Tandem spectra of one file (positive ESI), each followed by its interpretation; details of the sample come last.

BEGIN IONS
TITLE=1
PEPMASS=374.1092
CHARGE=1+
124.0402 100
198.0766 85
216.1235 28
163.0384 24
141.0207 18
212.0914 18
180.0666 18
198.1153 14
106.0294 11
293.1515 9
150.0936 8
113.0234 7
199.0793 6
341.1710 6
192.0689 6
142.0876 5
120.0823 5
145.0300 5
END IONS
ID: C15H20NO10+; most likely C15H19NO10 as [M+H]+. No structure assigned. Class: Organooxygen compounds. Retention 35 s.
Ranked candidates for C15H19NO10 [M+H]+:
O=C(OCC(O)COC1OC(C(=O)O)C(O)C(O)C1O)c1cccnc1 (in silico): 0.16
O=C(OCC(CO)OC1OC(C(=O)O)C(O)C(O)C1O)c1cccnc1 (in silico): 0.07
something else: 0.77
Peaks:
198.0766 C9H12NO4+
180.0666 C9H10NO3+
145.0300 C9H5O2+
142.0876 C7H12NO2+
124.0402 C6H6NO2+
120.0823 C8H10N+
113.0234 C5H5O3+
106.0294 C6H4NO+

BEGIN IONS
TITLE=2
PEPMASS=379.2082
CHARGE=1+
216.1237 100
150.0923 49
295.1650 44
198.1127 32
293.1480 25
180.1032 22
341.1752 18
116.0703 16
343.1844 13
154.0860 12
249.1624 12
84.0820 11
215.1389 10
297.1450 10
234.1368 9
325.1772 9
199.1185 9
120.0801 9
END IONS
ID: C16H31N2O8+; most likely C16H30N2O8 as [M+H]+. No structure assigned. Class: Carboxylic acids and derivatives. Retention 36 s.
Ranked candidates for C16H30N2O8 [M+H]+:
CC(C)C(NC(=O)C(NCC(=O)C(O)C(O)C(O)CO)C(C)C)C(=O)O (in silico): 0.10
CC(C)C(NC(=O)C(NCC1(O)OCC(O)C(O)C1O)C(C)C)C(=O)O (in silico): 0.04
something else: 0.86
Peaks:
325.1772 C16H25N2O5+ loss of 3 H2O
297.1450 C14H21N2O5+ loss of C2H10O3
249.1624 C14H21N2O2+
216.1237 C10H18NO4+
180.1032 C10H14NO2+
150.0923 C9H12NO+
116.0703 C5H10NO2+
84.0820 C5H10N+

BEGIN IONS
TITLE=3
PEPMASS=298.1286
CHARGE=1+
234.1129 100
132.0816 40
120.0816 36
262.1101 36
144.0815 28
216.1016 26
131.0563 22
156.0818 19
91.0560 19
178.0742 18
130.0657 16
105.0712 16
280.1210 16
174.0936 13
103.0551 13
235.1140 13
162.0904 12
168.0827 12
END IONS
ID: C14H20NO6+; most likely C14H19NO6 as [M+H]+. No structure assigned. Class: Carboxylic acids and derivatives. Retention 39 s.
Ranked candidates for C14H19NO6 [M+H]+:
O=C(O)C(Cc1ccccc1)NCC1(O)OCC(O)C1O: 0.28
O=CC(NC(Cc1ccccc1)C(=O)O)C(O)C(O)CO (in silico): 0.05
O=C(O)C(Cc1ccccc1)N=CC(O)C(O)C(O)CO (in silico): 0.03
something else: 0.64
Peaks:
280.1210 C14H18NO5+ loss of H2O
262.1101 C14H16NO4+ loss of 2 H2O
234.1129 C13H16NO3+ loss of CH2O2 + H2O
168.0827 C12H10N+
156.0818 C11H10N+
144.0815 C10H10N+
132.0816 C9H10N+
130.0657 C9H8N+
120.0816 C8H10N+
105.0712 C8H9+
103.0551 C8H7+

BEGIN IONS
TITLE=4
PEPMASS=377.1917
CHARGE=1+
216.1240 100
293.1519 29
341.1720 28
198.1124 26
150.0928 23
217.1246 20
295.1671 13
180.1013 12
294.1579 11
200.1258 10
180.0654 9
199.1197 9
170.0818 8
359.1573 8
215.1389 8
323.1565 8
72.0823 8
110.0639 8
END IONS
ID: C16H29N2O8+; most likely C16H28N2O8 as [M+H]+. No structure assigned. Class: Carboxylic acids and derivatives. Retention 40 s.
Ranked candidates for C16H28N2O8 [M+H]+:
CC(C)C(NCC(=O)C(O)C(O)C(O)CO)C(=O)N1CCCC1C(=O)O (in silico): 0.14
something else: 0.86
Peaks:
341.1720 C16H25N2O6+ loss of 2 H2O
295.1671 C15H23N2O4+ loss of CH6O4
293.1519 C15H21N2O4+ loss of CH8O4
216.1240 C10H18NO4+
170.0818 C8H12NO3+
150.0928 C9H12NO+

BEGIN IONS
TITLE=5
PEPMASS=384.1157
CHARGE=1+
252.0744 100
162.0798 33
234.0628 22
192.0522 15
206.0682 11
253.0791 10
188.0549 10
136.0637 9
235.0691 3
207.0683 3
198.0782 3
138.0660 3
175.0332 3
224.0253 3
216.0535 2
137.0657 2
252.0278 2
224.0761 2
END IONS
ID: [M+H]+ of S-N6-succinyladenosine (C14H17N5O8); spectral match. O=C(O)CC(Nc1ncnc2c1ncn2C1OC(CO)C(O)C1O)C(=O)O. Belongs to Purine nucleosides. Retention 46 s.
Peaks:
252.0744 C9H10N5O4+ from *n1cnc2c(NC(CC(=O)O)C(=O)O)ncnc21
216.0535 C9H6N5O2+
162.0798 C9H10N2O+•

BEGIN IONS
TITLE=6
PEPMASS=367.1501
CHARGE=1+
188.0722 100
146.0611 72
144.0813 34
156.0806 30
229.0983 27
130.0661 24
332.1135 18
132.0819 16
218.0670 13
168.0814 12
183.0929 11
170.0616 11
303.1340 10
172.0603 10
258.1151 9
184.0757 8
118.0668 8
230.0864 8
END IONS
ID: Level 3: C17H22N2O7 | [M+H]+ | 1-beta-D-Glucopyranosyl-L-tryptophan or isomer | NC(Cc1cn(C2OC(CO)C(O)C(O)C2O)c2ccccc12)C(=O)O. Compound class: Nucleosides, nucleotides, and analogues / Nucleoside and nucleotide analogues. Retention 56 s.
Peaks:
332.1135 C17H18NO6+ loss of H2O + NH3
303.1340 C13H21NO7+•
258.1151 C15H16NO3+
229.0983 C13H13N2O2+
218.0670 C8H12NO6+
188.0722 C11H10NO2+
183.0929 C12H11N2+
170.0616 C11H8NO+
168.0814 C12H10N+
146.0611 C9H8NO+
144.0813 C10H10N+
132.0819 C9H10N+
130.0661 C9H8N+
118.0668 C8H8N+

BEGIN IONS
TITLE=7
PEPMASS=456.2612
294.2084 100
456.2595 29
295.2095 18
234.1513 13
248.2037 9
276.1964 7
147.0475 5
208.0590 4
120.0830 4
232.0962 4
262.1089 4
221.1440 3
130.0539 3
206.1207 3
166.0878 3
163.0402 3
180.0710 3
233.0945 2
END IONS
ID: Not annotated. Retention 132 s.

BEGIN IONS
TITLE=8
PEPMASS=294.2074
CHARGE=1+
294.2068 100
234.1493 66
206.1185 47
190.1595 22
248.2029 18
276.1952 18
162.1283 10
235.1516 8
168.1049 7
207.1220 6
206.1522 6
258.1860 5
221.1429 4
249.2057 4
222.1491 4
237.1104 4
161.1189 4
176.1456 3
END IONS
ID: The ion is C17H28NO3+. Retention 141 s.
Peaks:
294.2068 C17H28NO3+ (precursor)
258.1860 C17H24NO+ loss of 2 H2O
248.2029 C16H26NO+ loss of CH2O2
234.1493 C14H20NO2+ loss of C3H8O
222.1491 C13H20NO2+ loss of C4H8O
206.1185 C12H16NO2+ loss of C5H12O
190.1595 C13H20N+
162.1283 C11H16N+
161.1189 C8H17O3+

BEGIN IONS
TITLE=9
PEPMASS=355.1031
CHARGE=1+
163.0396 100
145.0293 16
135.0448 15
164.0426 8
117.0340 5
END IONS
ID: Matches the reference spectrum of Chlorogenic Acid. Formula C16H18O9, ion [M+H]+, structure O=C(C=Cc1ccc(O)c(O)c1)OC1CC(O)(C(=O)O)CC(O)C1O. Alternative with the same formula: Cryptochlorogenic acid (O=C(C=Cc1ccc(O)c(O)c1)OC1C(O)CC(O)(C(=O)O)CC1O). Class: Organooxygen compounds. Retention 147 s.
Peaks:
163.0396 C9H7O3+
145.0293 C9H5O2+
135.0448 C8H7O2+
117.0340 C8H5O+

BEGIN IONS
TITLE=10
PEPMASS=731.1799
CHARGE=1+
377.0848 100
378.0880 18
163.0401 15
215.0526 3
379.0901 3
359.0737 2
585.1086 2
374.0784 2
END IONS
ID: The ion is C32H36NaO18+. Class: Organooxygen compounds. Retention 149 s.
Peaks:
163.0401 C9H7O3+

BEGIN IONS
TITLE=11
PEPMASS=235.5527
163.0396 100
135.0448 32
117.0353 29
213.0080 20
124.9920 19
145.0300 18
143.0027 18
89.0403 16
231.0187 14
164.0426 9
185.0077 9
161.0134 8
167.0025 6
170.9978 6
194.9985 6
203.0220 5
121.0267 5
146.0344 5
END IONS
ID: No confident match or formula. Retention 149 s.

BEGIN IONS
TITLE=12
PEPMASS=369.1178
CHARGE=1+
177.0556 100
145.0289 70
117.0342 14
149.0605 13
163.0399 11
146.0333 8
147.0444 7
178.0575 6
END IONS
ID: 3-O-Feruloylquinic acid, COc1cc(C=CC(=O)OC2CC(O)(C(=O)O)CC(O)C2O)ccc1O or a close isomer (C17H20O9, [M+H]+). Class: Organooxygen compounds. Retention 152 s.
Ranked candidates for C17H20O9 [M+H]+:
3-O-Feruloylquinic acid, COc1cc(C=CC(=O)OC2CC(O)(C(=O)O)CC(O)C2O)ccc1O: 0.34
COc1ccc(C=CC(=O)OC2CC(O)(C(=O)O)CC(O)C2O)cc1O: 0.08
4-Feruloylquinic acid, COc1cc(C=CC(=O)OC2C(O)CC(O)(C(=O)O)CC2O)ccc1O: 0.04
something else: 0.54
Peaks:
177.0556 C10H9O3+
163.0399 C9H7O3+
149.0605 C9H9O2+
147.0444 C9H7O2+
145.0289 C9H5O2+
117.0342 C8H5O+

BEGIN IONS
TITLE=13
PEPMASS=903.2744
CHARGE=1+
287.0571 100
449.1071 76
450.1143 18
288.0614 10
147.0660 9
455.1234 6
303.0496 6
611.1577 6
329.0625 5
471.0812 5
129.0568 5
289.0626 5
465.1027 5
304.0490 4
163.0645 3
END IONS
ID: [M+H]+ of C39H50O24; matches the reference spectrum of C1(O)C(OC2C(Oc3cc(O)c4c(=O)c(OC5OC(COC6OC(C)C(O)C(O)C6O)C(O)C(O)C5O)c(-c5ccc(O)cc5)oc4c3)OC(CO)C(O)C2O)OC(C)C(O)C1O. No standard was run, so an isomer is possible. Belongs to Flavonoids. Retention 164 s.
Peaks:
611.1577 C16H35O24+
450.1143 C28H18O6+•
449.1071 C28H17O6+
287.0571 C15H11O6+
147.0660 C6H11O4+

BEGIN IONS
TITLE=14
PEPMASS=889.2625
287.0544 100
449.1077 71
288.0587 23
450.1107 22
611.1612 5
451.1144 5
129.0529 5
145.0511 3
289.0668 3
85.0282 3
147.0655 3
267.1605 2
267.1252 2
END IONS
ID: Unassigned. Retention 166 s.

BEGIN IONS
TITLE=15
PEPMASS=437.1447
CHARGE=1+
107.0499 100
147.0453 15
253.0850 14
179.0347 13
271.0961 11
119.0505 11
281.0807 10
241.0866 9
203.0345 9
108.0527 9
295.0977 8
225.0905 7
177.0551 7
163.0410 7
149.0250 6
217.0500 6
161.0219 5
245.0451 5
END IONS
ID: [M+H]+ of Coatlin A (C21H24O10); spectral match. c1(C2OC(CO)C(O)C(O)C2O)c(O)ccc(C(=O)C(O)Cc2ccc(O)cc2)c1O The isomer O=C(Cc1ccc(O)cc1)C(O)c1ccc(O)c(C2OC(CO)C(O)C(O)C2O)c1O fits about as well. Belongs to Phenylpropanoids and polyketides > Linear 1,3-diarylpropanoids. Retention 172 s.
Peaks:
295.0977 C18H15O4+
241.0866 C15H13O3+
217.0500 C12H9O4+
203.0345 C11H7O4+
179.0347 C9H7O4+
177.0551 C10H9O3+
149.0250 C8H5O3+
147.0453 C9H7O2+
119.0505 C8H7O+
107.0499 C7H7O+

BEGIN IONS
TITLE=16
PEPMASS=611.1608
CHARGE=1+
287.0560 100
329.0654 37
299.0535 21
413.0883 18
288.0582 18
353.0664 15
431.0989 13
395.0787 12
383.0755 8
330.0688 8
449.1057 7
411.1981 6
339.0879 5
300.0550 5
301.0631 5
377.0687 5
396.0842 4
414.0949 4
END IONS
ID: The ion is C27H31O16+. Retention 176 s.
Peaks:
431.0989 C21H19O10+
413.0883 C21H17O9+
353.0664 C19H13O7+
339.0879 C19H15O6+
287.0560 C15H11O6+

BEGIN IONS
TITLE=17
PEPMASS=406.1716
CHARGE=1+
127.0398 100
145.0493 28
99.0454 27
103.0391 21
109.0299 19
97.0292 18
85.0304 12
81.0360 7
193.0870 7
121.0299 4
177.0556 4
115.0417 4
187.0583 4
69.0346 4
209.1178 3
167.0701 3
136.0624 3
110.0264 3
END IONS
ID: C17H28NO10+; most likely C17H24O10 as [M+NH4]+. No structure assigned. Retention 181 s.
Peaks:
193.0870 C11H13O3+
177.0556 C10H9O3+
127.0398 C6H7O3+
121.0299 C7H5O2+
109.0299 C6H5O2+
103.0391 C4H7O3+
99.0454 C5H7O2+
97.0292 C5H5O2+

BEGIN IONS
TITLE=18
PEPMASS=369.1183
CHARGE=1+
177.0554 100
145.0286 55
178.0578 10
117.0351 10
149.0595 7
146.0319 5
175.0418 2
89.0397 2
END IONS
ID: 3-O-Feruloylquinic acid, COc1cc(C=CC(=O)OC2CC(O)(C(=O)O)CC(O)C2O)ccc1O or a close isomer (C17H20O9, [M+H]+). Class: Organooxygen compounds. Retention 184 s.
Ranked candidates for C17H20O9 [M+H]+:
3-O-Feruloylquinic acid, COc1cc(C=CC(=O)OC2CC(O)(C(=O)O)CC(O)C2O)ccc1O: 0.34
COc1ccc(C=CC(=O)OC2CC(O)(C(=O)O)CC(O)C2O)cc1O: 0.08
4-Feruloylquinic acid, COc1cc(C=CC(=O)OC2C(O)CC(O)(C(=O)O)CC2O)ccc1O: 0.04
something else: 0.54
Peaks:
177.0554 C10H9O3+
145.0286 C9H5O2+
117.0351 C8H5O+

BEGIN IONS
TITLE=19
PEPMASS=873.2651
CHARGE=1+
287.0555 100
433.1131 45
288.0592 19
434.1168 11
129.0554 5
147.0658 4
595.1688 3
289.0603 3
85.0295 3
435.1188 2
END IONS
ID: C38H49O23+; most likely C38H48O23 as [M+H]+. No structure assigned. Class: Flavonoids. Retention 186 s.
Ranked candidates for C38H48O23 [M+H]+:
CC1OC(OCC2OC(Oc3c(-c4ccc(O)cc4)oc4cc(OC5OC(C)C(O)C(O)C5O)cc(O)c4c3=O)C(OC3OCC(O)C(O)C3O)C(O)C2O)C(O)C(O)C1O (in silico): 0.16
CC1OC(OCC2OC(Oc3c(-c4ccc(O)cc4)oc4cc(OC5OC(C)C(O)C(O)C5O)cc(O)c4c3=O)C(OC3OCC(O)(CO)C3O)C(O)C2O)C(O)C(O)C1O: 0.09
CC1OC(Oc2cc(O)c3c(=O)c(OC4OC(C)C(O)C(OC5OCC(O)C(O)C5O)C4OC4OC(CO)C(O)C(O)C4O)c(-c4ccc(O)cc4)oc3c2)C(O)C(O)C1O: 0.04
something else: 0.71
Peaks:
287.0555 C15H11O6+
147.0658 C6H11O4+
129.0554 C6H9O3+

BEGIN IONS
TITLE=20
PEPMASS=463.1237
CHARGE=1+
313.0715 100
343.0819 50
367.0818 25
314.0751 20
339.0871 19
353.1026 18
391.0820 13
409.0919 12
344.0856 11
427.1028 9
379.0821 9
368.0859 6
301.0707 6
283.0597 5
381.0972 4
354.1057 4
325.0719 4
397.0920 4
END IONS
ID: The ion is C22H23O11+. Class: Flavonoids. Retention 191 s.
Peaks:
427.1028 C22H19O9+ loss of 2 H2O
391.0820 C22H15O7+ loss of H8O4
379.0821 C21H15O7+ loss of CH8O4
367.0818 C20H15O7+ loss of C2H8O4
353.1026 C20H17O6+
343.0819 C18H15O7+
339.0871 C19H15O6+
325.0719 C18H13O6+
313.0715 C17H13O6+

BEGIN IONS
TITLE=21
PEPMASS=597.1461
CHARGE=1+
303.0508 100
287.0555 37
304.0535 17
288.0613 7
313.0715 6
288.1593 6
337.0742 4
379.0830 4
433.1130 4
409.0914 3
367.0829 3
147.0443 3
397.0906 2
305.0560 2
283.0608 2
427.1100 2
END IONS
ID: The ion is C26H29O16+. Class: Flavonoids. Retention 195 s.
Peaks:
337.0742 C19H13O6+
313.0715 C17H13O6+
303.0508 C15H11O7+
287.0555 C15H11O6+

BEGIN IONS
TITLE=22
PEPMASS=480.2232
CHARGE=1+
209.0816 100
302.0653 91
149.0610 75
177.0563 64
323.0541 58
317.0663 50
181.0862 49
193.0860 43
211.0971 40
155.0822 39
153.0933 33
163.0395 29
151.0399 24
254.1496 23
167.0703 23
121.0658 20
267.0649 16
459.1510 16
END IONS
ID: C24H34NO9+; most likely C24H30O9 as [M+NH4]+. No structure assigned. Retention 197 s.
Peaks:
302.0653 C12H14O9+•
211.0971 C11H15O4+
209.0816 C11H13O4+
181.0862 C10H13O3+
177.0563 C10H9O3+
163.0395 C9H7O3+
151.0399 C8H7O3+
149.0610 C9H9O2+
121.0658 C8H9O+

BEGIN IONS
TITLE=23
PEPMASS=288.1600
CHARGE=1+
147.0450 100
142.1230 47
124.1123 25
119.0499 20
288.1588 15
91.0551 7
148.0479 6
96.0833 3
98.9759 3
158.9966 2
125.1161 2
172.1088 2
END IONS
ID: [M+H]+, C17H21NO3, O=C(C=Cc1ccc(O)cc1)OCC1CCN2CCCC12, Thesinine [level 2] Stereochemistry is not determined. Compound class: Phenylpropanoids and polyketides / Cinnamic acids and derivatives. Retention 198 s.
Peaks:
288.1588 C17H22NO3+ (precursor)
147.0450 C9H7O2+ coumaroyl acylium
142.1230 C8H16NO+ from *OCC1CCN2CCCC12
124.1123 C8H14N+ from *CC1CCN2CCCC12
119.0499 C8H7O+ from *C=Cc1ccc(O)cc1
91.0551 C7H7+ benzyl/tropylium

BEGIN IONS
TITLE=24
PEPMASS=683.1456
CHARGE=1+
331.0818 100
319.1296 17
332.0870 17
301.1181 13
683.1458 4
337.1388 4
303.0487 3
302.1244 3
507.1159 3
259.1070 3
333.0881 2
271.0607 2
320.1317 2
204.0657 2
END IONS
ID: The ion is C29H31O19+. Class: Flavonoids. Retention 203 s.
Peaks:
683.1458 C29H31O19+ (precursor)
331.0818 C17H15O7+

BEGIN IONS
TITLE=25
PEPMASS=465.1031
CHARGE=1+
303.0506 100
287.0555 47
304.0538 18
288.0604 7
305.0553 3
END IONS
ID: The ion is C21H21O12+. Class: Flavonoids. Retention 204 s.
Peaks:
303.0506 C15H11O7+
287.0555 C15H11O6+

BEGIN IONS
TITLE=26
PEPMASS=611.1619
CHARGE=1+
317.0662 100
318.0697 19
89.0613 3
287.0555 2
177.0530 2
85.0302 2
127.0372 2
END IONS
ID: The ion is C27H31O16+. Class: Flavonoids. Retention 207 s.
Peaks:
317.0662 C16H13O7+

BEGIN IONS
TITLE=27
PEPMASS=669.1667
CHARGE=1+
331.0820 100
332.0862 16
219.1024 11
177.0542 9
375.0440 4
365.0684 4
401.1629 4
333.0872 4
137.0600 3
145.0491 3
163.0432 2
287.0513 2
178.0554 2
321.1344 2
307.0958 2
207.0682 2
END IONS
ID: C29H33O18+; most likely C29H32O18 as [M+H]+. No structure assigned. Class: Flavonoids. Retention 208 s.
Peaks:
375.0440 C10H15O15+
365.0684 C20H13O7+
331.0820 C17H15O7+
219.1024 C13H15O3+

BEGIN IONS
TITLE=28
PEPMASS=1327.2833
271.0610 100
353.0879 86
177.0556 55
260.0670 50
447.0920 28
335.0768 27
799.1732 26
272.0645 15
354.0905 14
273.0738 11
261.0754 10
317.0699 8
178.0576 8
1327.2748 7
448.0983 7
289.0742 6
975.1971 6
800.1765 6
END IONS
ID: No annotation. Retention 208 s.

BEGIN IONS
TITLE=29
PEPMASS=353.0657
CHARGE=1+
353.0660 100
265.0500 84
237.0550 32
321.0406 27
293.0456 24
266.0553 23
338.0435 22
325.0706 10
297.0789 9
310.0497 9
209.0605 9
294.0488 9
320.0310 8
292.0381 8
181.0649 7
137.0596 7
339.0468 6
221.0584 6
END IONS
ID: C19H13O7+; most likely C19H12O7 as [M+H]+. No structure assigned. Retention 209 s.
Peaks:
353.0660 C19H13O7+ (precursor)
338.0435 C18H10O7+•
310.0497 C17H10O6+•
297.0789 C17H13O5+ loss of C2O2
293.0456 C17H9O5+ loss of C2H4O2
265.0500 C16H9O4+ loss of C3H4O3
237.0550 C15H9O3+
209.0605 C14H9O2+
181.0649 C13H9O+

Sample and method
Sample origin: Ceratotherium simum simum
MS platform: maXis
Study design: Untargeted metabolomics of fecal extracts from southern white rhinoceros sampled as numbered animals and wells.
Extract: methanol
Material: feces
Method: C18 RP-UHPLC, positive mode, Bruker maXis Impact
Project: SD Zoo - TheWilds - Maxis
Repository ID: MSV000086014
